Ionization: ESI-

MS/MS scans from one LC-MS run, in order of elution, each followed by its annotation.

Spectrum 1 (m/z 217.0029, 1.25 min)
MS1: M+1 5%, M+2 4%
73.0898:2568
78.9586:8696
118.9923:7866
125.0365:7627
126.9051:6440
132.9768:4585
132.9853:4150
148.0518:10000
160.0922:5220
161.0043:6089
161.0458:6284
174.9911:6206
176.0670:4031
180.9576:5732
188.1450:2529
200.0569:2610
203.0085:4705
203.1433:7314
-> Unknown.

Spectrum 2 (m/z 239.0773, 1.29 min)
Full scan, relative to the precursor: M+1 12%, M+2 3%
78.9586:5146
85.0094:2072
85.0293:4175 "C4H5O2-"
87.0085:5063 "C3H3O3-"
97.0282:2402 "C5H5O2-"
99.0079:6597 "C4H3O3-"
101.0261:2412
110.0723:4656
113.0251:2803 "C5H5O3-"
131.0326:1962
141.0185:3264 "C6H5O4-"
154.0619:6445
161.0449:9058 "C6H9O5-"
162.0488:3855
163.0045:1611
163.0526:1702
179.0555:10000 "C6H11O6-"
181.1597:5137
-> Composition C8H15O8-; not identified further. (p = 0.99)

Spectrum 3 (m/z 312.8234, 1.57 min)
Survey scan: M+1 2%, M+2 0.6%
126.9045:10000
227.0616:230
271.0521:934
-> No confident match or formula.

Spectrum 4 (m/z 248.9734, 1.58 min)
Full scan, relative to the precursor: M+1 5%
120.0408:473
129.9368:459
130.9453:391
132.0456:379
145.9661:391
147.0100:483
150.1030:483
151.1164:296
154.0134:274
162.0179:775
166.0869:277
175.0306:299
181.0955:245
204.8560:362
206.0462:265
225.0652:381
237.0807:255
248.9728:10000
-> No annotation.

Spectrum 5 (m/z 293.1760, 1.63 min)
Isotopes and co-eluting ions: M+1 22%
101.0585:219
126.9048:1036
137.0249:242
137.0947:569
165.0922:236
177.0919:346 "C11H13O2-"
192.1146:943
193.0878:247
193.1606:321
194.0946:699
205.1242:596 "C13H17O2-"
220.1469:4663
221.1548:10000 "C14H21O2-"
222.1556:1304
236.1047:3237
237.1083:346
251.1672:376
254.0465:359
-> C17H26O4, [M-H]-: 3-(3,5-Di-tert-butyl-1-hydroxy-4-oxocyclohexa-2,5-dien-1-yl)propanoic acid or an isomer (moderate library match). CC(C)(C)C1=CC(O)(CCC(=O)O)C=C(C(C)(C)C)C1=O

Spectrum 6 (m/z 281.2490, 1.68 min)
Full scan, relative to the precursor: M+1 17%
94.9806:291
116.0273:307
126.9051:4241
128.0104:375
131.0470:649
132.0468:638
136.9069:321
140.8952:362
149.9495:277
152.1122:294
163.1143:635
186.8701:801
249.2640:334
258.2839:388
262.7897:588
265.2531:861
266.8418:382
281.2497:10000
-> Unknown.

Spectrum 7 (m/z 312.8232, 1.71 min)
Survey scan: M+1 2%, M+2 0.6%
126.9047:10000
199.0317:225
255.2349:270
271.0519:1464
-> Not annotated.

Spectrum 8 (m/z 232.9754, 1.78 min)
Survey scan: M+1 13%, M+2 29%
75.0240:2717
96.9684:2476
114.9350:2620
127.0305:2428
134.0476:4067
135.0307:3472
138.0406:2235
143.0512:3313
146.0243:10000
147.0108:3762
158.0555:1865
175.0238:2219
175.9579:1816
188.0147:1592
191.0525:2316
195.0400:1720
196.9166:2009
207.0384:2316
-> No confident match or formula.

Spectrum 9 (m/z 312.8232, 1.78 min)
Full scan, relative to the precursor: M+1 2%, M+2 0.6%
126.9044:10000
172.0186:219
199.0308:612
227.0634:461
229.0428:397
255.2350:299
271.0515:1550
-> Unknown.

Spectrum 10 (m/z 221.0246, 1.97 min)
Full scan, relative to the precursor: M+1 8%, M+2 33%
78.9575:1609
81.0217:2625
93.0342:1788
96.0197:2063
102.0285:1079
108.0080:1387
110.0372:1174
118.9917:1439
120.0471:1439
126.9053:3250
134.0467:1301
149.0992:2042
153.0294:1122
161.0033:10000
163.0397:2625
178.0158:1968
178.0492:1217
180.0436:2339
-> No annotation.

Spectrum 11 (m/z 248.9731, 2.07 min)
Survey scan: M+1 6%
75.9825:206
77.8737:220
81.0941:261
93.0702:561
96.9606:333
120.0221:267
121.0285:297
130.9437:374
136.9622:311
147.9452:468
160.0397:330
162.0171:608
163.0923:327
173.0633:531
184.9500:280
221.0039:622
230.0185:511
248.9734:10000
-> Unknown.

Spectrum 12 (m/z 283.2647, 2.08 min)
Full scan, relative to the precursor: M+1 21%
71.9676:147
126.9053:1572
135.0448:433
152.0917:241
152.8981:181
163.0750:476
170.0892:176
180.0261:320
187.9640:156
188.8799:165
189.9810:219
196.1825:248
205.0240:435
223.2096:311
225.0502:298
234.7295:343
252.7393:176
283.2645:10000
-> Unassigned.

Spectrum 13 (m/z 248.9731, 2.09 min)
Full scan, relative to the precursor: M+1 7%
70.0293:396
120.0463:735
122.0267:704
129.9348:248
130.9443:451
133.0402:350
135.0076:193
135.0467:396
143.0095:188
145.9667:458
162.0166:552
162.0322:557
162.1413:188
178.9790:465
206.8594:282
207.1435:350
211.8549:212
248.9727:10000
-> Unassigned.

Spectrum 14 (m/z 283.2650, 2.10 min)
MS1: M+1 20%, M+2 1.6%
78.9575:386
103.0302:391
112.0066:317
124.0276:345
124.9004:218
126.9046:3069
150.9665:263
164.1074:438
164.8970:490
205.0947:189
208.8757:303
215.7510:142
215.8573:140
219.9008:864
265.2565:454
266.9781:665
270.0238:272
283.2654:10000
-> No annotation.

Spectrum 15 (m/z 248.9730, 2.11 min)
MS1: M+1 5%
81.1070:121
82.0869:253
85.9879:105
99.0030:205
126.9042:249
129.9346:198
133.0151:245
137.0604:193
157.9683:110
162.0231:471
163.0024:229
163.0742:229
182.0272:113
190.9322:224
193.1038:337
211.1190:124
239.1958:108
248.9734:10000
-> Unknown.

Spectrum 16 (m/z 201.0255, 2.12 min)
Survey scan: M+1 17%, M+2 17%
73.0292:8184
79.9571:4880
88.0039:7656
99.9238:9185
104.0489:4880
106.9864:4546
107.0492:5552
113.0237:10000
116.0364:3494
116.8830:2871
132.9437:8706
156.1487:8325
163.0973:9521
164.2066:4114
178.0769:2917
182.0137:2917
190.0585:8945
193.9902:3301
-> No confident match or formula.

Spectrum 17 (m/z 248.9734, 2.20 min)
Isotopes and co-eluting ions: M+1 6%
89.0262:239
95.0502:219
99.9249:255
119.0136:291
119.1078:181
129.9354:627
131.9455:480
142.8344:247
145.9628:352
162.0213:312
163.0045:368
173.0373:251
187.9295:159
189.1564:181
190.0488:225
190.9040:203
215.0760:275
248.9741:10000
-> Unassigned.

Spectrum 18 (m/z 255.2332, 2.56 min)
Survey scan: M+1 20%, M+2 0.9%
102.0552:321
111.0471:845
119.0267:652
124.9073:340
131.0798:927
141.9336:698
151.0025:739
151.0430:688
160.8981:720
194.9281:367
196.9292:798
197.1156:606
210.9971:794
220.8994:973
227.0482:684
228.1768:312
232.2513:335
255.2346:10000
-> Unassigned.

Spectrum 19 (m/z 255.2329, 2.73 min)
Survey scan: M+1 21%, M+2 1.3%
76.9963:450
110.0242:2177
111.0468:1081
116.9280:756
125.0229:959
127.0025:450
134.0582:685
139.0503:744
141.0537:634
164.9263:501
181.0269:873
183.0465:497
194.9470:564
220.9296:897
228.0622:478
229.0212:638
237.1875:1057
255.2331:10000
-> Unassigned.

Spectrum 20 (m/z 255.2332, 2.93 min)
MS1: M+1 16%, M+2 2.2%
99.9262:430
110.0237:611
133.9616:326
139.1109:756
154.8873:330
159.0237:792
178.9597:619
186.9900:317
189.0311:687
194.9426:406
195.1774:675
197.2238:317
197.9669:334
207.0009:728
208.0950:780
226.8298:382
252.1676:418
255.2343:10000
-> Not annotated.

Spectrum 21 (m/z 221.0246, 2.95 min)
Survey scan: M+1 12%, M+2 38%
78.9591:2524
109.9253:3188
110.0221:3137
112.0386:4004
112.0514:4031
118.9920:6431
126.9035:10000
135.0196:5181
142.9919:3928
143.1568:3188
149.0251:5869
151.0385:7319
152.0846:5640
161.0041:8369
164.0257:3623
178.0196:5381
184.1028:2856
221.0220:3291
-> No annotation.

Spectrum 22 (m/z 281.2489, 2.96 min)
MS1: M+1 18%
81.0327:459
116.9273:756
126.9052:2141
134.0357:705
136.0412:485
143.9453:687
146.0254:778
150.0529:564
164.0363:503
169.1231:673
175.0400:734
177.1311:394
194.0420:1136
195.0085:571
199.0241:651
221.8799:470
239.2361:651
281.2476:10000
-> Unassigned.

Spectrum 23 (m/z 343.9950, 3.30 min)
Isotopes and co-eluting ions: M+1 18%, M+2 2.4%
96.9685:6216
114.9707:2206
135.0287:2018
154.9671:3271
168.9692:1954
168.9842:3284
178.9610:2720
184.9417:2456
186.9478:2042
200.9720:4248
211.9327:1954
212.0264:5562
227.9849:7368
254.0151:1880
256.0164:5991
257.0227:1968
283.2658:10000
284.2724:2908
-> No confident match or formula.

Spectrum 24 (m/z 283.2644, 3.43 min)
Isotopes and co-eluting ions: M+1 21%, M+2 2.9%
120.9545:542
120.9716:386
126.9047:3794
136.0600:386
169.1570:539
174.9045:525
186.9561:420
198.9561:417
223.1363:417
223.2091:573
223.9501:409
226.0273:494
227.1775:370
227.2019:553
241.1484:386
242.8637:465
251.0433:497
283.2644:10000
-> Unknown.

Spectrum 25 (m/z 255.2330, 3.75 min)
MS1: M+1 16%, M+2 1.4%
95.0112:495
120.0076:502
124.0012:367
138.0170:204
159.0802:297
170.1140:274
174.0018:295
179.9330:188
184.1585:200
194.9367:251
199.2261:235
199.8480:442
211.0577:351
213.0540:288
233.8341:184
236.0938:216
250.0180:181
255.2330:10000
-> No annotation.

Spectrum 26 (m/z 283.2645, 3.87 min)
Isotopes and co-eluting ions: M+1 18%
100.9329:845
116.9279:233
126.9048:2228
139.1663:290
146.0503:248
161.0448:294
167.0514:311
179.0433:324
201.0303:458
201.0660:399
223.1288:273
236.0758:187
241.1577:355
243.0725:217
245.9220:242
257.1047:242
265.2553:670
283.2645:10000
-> No confident match or formula.

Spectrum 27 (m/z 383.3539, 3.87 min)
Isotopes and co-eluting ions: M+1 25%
100.9314:550
112.0033:1100
142.9252:845
166.0838:823
215.9924:581
217.0310:639
230.9425:729
249.1244:666
260.0309:568
277.7240:572
335.3342:1274 "C23H43O-"
337.3474:10000 "C23H45O-"
337.3746:854
338.1476:800
338.3560:1488
339.3516:657
354.2703:630
383.3540:8325 "C24H47O3- precursor"
-> Composition C24H47O3-; not identified further. Class: Fatty Acyls. (p = 0.94)

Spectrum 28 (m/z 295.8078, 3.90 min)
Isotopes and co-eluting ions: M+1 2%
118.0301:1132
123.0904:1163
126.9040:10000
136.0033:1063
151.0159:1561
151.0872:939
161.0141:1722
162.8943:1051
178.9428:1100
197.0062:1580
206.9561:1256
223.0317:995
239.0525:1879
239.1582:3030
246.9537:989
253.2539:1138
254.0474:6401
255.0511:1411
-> No annotation.

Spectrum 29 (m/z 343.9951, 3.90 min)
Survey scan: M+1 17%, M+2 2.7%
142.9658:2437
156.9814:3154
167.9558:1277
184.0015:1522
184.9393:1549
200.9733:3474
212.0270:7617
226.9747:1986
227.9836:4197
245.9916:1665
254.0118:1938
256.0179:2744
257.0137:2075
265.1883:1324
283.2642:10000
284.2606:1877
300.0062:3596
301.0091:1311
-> Not annotated.
